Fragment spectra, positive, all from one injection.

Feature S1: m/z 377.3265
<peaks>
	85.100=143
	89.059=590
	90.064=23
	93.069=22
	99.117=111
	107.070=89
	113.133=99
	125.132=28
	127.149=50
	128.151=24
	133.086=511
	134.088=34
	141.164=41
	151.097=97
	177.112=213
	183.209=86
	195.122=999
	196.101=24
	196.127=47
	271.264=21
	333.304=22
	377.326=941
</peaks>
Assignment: Likely formula C21H44O5 ([M+H]+, ion C21H45O5+). Retention time: 404 s.
Ranked candidates for C21H44O5 [M+H]+: 2-[2-[2-(2-tridecoxyethoxy)ethoxy]ethoxy]ethanol, CCCCCCCCCCCCCOCCOCCOCCOCCO (43%); 2-[2-[2-[2-(11-methyldodecoxy)ethoxy]ethoxy]ethoxy]ethanol, CC(C)CCCCCCCCCCOCCOCCOCCOCCO (5%); not listed (52%)
Annotated peaks: 85.100 C6H13+; 99.117 C7H15+; 107.070 C4H11O3+; 113.133 C8H17+; 141.164 C10H21+; 151.097 C6H15O4+; 183.209 C13H27+; 195.122 C8H19O5+; 377.326 C21H45O5+ (precursor)

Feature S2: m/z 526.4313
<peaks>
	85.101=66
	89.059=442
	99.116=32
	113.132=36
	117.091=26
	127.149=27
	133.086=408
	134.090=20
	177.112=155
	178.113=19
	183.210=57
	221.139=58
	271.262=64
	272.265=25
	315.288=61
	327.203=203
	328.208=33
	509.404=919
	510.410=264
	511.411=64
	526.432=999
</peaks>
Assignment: Likely formula C27H56O8 ([M+NH4]+, ion C27H60NO8+). Retention time: 406 s.
Ranked candidates for C27H56O8 [M+NH4]+: CCCCCCCCCCCCCOCCOCCOCCOCCOCCOCCOCCO (23%); CC(C)CCCCCCCCCCOCCOCCOCCOCCOCCOCCOCCO (16%); not listed (61%)
Annotated peaks: 85.101 C6H13+; 183.210 C13H27+; 271.262 C17H35O2+; 509.404 C27H57O8+ loss of NH3; 526.432 C27H60NO8+ (precursor)

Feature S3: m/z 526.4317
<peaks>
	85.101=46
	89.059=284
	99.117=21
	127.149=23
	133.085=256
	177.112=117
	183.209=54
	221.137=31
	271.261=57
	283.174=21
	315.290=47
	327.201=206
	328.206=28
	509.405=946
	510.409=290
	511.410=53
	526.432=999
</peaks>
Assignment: Likely formula C27H56O8 ([M+NH4]+, ion C27H60NO8+). Retention time: 406 s.
Ranked candidates for C27H56O8 [M+NH4]+: CCCCCCCCCCCCCOCCOCCOCCOCCOCCOCCOCCO (23%); CC(C)CCCCCCCCCCOCCOCCOCCOCCOCCOCCOCCO (16%); not listed (61%)
Annotated peaks: 85.101 C6H13+; 183.209 C13H27+; 271.261 C17H35O2+; 327.201 C14H31O8+; 509.405 C27H57O8+ loss of NH3; 526.432 C27H60NO8+ (precursor)

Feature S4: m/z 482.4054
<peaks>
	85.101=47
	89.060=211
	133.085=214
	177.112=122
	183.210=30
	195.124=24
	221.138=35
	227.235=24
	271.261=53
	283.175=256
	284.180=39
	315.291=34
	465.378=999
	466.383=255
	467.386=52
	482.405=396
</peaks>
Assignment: Likely formula C25H52O7 ([M+NH4]+, ion C25H56NO7+). Retention time: 407 s.
Ranked candidates for C25H52O7 [M+NH4]+: CCCCCCCCCCCCCOCCOCCOCCOCCOCCOCCO (33%); CC(C)CCCCCCCCCCOCCOCCOCCOCCOCCOCCO (15%); not listed (52%)
Annotated peaks: 85.101 C6H13+; 283.175 C12H27O7+; 465.378 C25H53O7+ loss of NH3; 482.405 C25H56NO7+ (precursor)

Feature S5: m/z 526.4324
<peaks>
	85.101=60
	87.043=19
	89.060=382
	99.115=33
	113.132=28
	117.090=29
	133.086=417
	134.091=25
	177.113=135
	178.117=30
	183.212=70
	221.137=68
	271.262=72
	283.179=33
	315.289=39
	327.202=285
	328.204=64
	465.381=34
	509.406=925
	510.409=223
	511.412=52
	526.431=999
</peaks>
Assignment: Likely formula C27H56O8 ([M+NH4]+, ion C27H60NO8+). Retention time: 407 s.
Ranked candidates for C27H56O8 [M+NH4]+: CCCCCCCCCCCCCOCCOCCOCCOCCOCCOCCOCCO (23%); CC(C)CCCCCCCCCCOCCOCCOCCOCCOCCOCCOCCO (16%); not listed (61%)
Annotated peaks: 85.101 C6H13+; 271.262 C17H35O2+; 327.202 C14H31O8+; 509.406 C27H57O8+ loss of NH3; 526.431 C27H60NO8+ (precursor)

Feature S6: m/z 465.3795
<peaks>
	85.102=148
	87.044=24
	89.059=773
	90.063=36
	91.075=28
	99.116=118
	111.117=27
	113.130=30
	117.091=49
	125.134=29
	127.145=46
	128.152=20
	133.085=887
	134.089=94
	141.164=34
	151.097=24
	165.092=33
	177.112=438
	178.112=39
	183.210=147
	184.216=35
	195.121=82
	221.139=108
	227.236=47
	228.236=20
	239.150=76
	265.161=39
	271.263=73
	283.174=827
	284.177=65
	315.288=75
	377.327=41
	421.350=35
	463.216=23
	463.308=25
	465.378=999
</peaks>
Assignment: Likely formula C25H52O7 ([M+H]+, ion C25H53O7+). Retention time: 407 s.
Ranked candidates for C25H52O7 [M+H]+: CCCCCCCCCCCCCOCCOCCOCCOCCOCCOCCO (34%); CC(C)CCCCCCCCCCOCCOCCOCCOCCOCCOCCO (13%); not listed (53%)
Annotated peaks: 85.102 C6H13+; 99.116 C7H15+; 117.091 C6H13O2+; 183.210 C13H27+; 195.121 C8H19O5+; 227.236 C15H31O+; 271.263 C17H35O2+; 283.174 C12H27O7+; 315.288 C19H39O3+; 377.327 C21H45O5+ loss of C4H8O2; 465.378 C25H53O7+ (precursor)

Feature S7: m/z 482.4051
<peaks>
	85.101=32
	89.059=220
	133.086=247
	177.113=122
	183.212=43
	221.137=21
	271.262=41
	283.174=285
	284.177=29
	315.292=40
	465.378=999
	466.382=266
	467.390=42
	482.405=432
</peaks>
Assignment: Likely formula C25H52O7 ([M+NH4]+, ion C25H56NO7+). Class: Organooxygen compounds. Retention time: 408 s.
Ranked candidates for C25H52O7 [M+NH4]+: CCCCCCCCCCCCCOCCOCCOCCOCCOCCOCCO (33%); CC(C)CCCCCCCCCCOCCOCCOCCOCCOCCOCCO (15%); not listed (52%)
Annotated peaks: 283.174 C12H27O7+; 465.378 C25H53O7+ loss of NH3; 482.405 C25H56NO7+ (precursor)

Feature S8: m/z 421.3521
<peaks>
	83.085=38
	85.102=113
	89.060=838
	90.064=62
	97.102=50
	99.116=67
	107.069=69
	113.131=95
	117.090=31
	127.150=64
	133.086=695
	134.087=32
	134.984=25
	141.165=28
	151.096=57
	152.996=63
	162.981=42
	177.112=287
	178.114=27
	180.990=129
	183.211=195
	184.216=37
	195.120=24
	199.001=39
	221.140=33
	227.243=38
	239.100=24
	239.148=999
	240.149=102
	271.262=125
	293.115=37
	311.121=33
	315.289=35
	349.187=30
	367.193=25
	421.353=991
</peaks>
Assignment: Level 3: related to the [M+H]+ ion of Laureth-5, CCCCCCCCCCCCOCCOCCOCCOCCOCCO, with +CH2 (+14.0157 Da). (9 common, 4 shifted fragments) So [M+H]+ of C23H48O6. Probably one more CH2 (methylated form or homolog); the site is not known. Treat the relationship as a lead only. Retention time: 408 s.
Annotated peaks: 85.102 C6H13+; 99.116 C7H15+; 113.131 C8H17+; 117.090 C6H13O2+; 151.096 C6H15O4+; 183.211 C13H27+; 239.148 C10H23O6+; 421.353 C23H49O6+ (precursor)

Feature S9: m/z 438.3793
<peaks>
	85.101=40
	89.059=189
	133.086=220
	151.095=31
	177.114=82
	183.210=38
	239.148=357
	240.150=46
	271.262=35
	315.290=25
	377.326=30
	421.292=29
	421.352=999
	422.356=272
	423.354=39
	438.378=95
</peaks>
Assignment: Likely formula C23H48O6 ([M+NH4]+, ion C23H52NO6+). Class: Organooxygen compounds. Retention time: 409 s.
Ranked candidates for C23H48O6 [M+NH4]+: 2-[2-[2-[2-(2-tridecoxyethoxy)ethoxy]ethoxy]ethoxy]ethanol, CCCCCCCCCCCCCOCCOCCOCCOCCOCCO (37%); CCCCCCCCCCC(C)COCCOCCOCCOCCOCCO (in silico) (3%); not listed (60%)
Annotated peaks: 85.101 C6H13+; 239.148 C10H23O6+; 421.352 C23H49O6+ loss of NH3; 438.378 C23H52NO6+ (precursor)

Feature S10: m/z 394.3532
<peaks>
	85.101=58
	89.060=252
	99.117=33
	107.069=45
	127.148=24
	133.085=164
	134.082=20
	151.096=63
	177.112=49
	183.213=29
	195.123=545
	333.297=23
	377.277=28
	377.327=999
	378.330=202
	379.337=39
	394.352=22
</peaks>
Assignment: Likely formula C21H44O5 ([M+NH4]+, ion C21H48NO5+). Retention time: 410 s.
Ranked candidates for C21H44O5 [M+NH4]+: 2-[2-[2-(2-tridecoxyethoxy)ethoxy]ethoxy]ethanol, CCCCCCCCCCCCCOCCOCCOCCOCCO (26%); 2-[2-[2-[2-(11-methyldodecoxy)ethoxy]ethoxy]ethoxy]ethanol, CC(C)CCCCCCCCCCOCCOCCOCCOCCO (3%); not listed (71%)
Annotated peaks: 85.101 C6H13+; 151.096 C6H15O4+; 195.123 C8H19O5+; 377.327 C21H45O5+ loss of NH3; 394.352 C21H48NO5+ (precursor)

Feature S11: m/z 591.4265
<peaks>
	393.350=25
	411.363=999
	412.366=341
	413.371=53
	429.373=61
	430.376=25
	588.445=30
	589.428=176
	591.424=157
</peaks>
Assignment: Likely formula C35H58O7 ([M+H]+, ion C35H59O7+). Retention time: 428 s.
Ranked candidates for C35H58O7 [M+H]+: CCC(CCC(C)C1CCC2C3C(=O)C=C4CC(OC5OC(CO)C(O)C(O)C5O)CCC4(C)C3CCC12C)C(C)C (47%); not listed (53%)
Annotated peaks: 411.363 C29H47O+; 429.373 C29H49O2+; 591.424 C35H59O7+ (precursor)

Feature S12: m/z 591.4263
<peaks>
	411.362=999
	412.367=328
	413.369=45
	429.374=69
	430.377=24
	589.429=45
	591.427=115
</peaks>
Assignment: Likely formula C35H58O7 ([M+H]+, ion C35H59O7+). Retention time: 429 s.
Ranked candidates for C35H58O7 [M+H]+: CCC(CCC(C)C1CCC2C3C(=O)C=C4CC(OC5OC(CO)C(O)C(O)C5O)CCC4(C)C3CCC12C)C(C)C (47%); not listed (53%)
Annotated peaks: 411.362 C29H47O+; 591.427 C35H59O7+ (precursor)

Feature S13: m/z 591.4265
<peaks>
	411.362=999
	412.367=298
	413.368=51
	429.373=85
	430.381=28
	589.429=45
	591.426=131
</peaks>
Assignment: Likely formula C35H58O7 ([M+H]+, ion C35H59O7+). Retention time: 429 s.
Ranked candidates for C35H58O7 [M+H]+: CCC(CCC(C)C1CCC2C3C(=O)C=C4CC(OC5OC(CO)C(O)C(O)C5O)CCC4(C)C3CCC12C)C(C)C (47%); not listed (53%)
Annotated peaks: 411.362 C29H47O+; 429.373 C29H49O2+; 591.426 C35H59O7+ (precursor)

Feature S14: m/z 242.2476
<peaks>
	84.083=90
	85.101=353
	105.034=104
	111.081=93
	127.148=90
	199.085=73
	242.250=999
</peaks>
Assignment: Ion formula C15H32NO+; adduct and structure open. Retention time: 450 s.
Annotated peaks: 85.101 C6H13+; 111.081 C7H11O+; 127.148 C9H19+; 242.250 C15H32NO+ (precursor)

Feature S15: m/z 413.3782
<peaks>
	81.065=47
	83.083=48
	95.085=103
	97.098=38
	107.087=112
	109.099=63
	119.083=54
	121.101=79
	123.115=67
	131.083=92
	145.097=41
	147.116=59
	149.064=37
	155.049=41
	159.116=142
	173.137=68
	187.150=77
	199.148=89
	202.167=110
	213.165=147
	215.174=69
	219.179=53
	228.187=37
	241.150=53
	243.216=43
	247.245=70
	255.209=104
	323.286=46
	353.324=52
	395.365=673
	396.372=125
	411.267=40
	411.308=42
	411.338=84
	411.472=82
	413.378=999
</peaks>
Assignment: Ion formula C29H49O+; adduct and structure open. Class: Steroids and steroid derivatives. Retention time: 470 s.
Annotated peaks: 95.085 C7H11+; 121.101 C9H13+; 147.116 C11H15+; 159.116 C12H15+; 199.148 C15H19+; 255.209 C19H27+; 395.365 C29H47+ loss of H2O; 396.372 C29H48+•; 413.378 C29H49O+ (precursor)

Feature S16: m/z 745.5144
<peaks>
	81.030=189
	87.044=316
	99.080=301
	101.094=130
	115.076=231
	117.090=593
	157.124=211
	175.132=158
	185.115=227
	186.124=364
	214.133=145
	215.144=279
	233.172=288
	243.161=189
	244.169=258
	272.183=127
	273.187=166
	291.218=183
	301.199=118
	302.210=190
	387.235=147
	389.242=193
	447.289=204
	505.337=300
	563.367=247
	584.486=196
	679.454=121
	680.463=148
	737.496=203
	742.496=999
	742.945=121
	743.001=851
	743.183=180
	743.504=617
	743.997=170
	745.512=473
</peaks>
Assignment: Not annotated. Retention time: 509 s.

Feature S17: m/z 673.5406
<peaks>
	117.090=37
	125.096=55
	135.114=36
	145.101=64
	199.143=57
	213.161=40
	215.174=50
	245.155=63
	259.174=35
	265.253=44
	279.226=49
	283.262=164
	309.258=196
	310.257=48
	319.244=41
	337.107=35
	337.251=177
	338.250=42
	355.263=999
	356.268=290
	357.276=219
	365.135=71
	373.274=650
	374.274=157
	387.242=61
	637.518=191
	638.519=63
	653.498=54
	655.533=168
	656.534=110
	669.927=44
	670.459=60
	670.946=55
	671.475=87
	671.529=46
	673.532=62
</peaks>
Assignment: Likely formula C42H72O6 ([M+H]+, ion C42H73O6+). Retention time: 519 s.
Annotated peaks: 125.096 C8H13O+; 145.101 C11H13+; 283.262 C18H35O2+; 309.258 C23H33+; 337.251 C24H33O+; 355.263 C24H35O2+; 357.276 C24H37O2+; 373.274 C24H37O3+; 637.518 C42H69O4+ loss of 2 H2O; 656.534 C42H72O5+•

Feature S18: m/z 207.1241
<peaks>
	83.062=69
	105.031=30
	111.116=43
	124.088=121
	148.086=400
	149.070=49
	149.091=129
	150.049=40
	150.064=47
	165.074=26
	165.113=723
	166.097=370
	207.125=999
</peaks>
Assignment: Ion formula C10H15N4O+; adduct and structure open. Retention time: 520 s.
Annotated peaks: 111.116 C8H15+ loss of C2N4O; 148.086 C8H10N3+ loss of C2H5NO; 149.070 C8H9N2O+ loss of C2H6N2; 165.113 C8H13N4+ loss of C2H2O; 166.097 C8H12N3O+ loss of C2H3N; 207.125 C10H15N4O+ (precursor)

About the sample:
Species: Homo sapiens
Mass spectrometer: maXis
Preparation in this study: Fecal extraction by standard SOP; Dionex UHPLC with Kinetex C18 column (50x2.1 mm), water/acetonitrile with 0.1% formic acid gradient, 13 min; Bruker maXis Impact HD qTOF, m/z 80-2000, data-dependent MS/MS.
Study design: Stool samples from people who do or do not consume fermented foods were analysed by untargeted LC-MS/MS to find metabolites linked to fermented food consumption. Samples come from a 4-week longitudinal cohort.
Material: feces
Project: Danone fermentation study
